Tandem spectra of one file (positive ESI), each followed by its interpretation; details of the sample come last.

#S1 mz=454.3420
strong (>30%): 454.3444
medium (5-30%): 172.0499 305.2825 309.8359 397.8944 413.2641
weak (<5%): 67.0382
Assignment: Not annotated. tR 6.9 min.

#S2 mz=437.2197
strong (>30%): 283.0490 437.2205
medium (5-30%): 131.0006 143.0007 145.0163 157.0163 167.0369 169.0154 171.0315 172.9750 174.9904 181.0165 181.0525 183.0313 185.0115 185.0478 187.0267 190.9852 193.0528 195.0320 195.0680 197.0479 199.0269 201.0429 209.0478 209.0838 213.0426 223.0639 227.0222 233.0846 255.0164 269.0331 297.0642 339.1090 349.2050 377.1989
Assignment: Not annotated. tR 6.5 min.

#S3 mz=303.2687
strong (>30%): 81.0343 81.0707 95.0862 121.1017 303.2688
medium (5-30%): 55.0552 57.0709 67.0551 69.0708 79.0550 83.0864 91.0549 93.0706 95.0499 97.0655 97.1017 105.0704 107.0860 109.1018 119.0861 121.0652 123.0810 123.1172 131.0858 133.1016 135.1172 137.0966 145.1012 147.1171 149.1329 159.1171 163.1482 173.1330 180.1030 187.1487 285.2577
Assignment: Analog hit: FA 20:3 | [M+H-H2O]+ | delta +14.0157 | +CH2. That gives C21H35O+. Most simply one more CH2 (methylated form or homolog), position undetermined. The link is tentative. tR 6.9 min.
Peaks: m/z 55.0552 C4H7+; m/z 57.0709 C4H9+; m/z 67.0551 C5H7+; m/z 69.0708 C5H9+; m/z 79.0550 C6H7+; m/z 81.0707 C6H9+; m/z 83.0864 C6H11+; m/z 91.0549 C7H7+; m/z 93.0706 C7H9+; m/z 95.0862 C7H11+; m/z 97.0655 C6H9O+; m/z 97.1017 C7H13+; m/z 105.0704 C8H9+; m/z 107.0860 C8H11+; m/z 109.1018 C8H13+; m/z 119.0861 C9H11+; m/z 121.1017 C9H13+; m/z 123.1172 C9H15+; m/z 131.0858 C10H11+; m/z 133.1016 C10H13+; m/z 135.1172 C10H15+; m/z 145.1012 C11H13+; m/z 147.1171 C11H15+; m/z 149.1329 C11H17+; m/z 159.1171 C12H15+; m/z 163.1482 C12H19+; m/z 173.1330 C13H17+; m/z 187.1487 C14H19+; m/z 285.2577 C21H33+; m/z 303.2688 precursor

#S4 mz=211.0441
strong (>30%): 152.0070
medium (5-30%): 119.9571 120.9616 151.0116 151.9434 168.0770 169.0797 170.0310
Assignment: No confident match or formula. tR 8.6 min.

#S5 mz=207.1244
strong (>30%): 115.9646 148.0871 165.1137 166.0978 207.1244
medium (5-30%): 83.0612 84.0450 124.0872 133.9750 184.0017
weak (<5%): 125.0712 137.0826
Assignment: The ion is C10H15N4O+. tR 7.8 min.
Peaks: m/z 83.0612 C4H7N2+; m/z 84.0450 C4H6NO+; m/z 124.0872 C6H10N3+; m/z 125.0712 C6H9N2O+; m/z 137.0826 C6H9N4+; m/z 148.0871 C8H10N3+; m/z 165.1137 C8H13N4+; m/z 166.0978 C8H12N3O+; m/z 207.1244 precursor

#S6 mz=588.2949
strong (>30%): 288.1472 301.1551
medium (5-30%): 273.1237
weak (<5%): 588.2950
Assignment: Unknown. tR 7.2 min.

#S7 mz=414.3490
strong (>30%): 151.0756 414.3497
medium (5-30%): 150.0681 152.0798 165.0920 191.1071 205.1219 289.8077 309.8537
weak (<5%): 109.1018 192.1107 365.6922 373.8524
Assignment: No annotation. tR 6.9 min.

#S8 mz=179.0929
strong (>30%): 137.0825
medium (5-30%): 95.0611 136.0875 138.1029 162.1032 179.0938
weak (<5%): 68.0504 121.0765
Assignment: The ion is C8H11N4O+. tR 8.3 min.
Peaks: m/z 68.0504 C4H6N+; m/z 95.0611 C5H7N2+; m/z 121.0765 C7H9N2+; m/z 136.0875 C7H10N3+; m/z 137.0825 C6H9N4+; m/z 179.0938 precursor

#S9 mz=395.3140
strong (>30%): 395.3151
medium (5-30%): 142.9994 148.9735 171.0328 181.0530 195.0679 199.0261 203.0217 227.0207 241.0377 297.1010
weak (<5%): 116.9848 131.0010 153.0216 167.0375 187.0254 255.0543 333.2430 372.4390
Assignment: Unknown. tR 6.6 min.

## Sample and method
Species: Homo sapiens
Mass spectrometer: Q Exactive
Material: feces
Extract: methanol-water (1:1)
Clinical group: rheumatoid arthritis
Time: visit T3
Treatment: anti-inflammatory diet
Method: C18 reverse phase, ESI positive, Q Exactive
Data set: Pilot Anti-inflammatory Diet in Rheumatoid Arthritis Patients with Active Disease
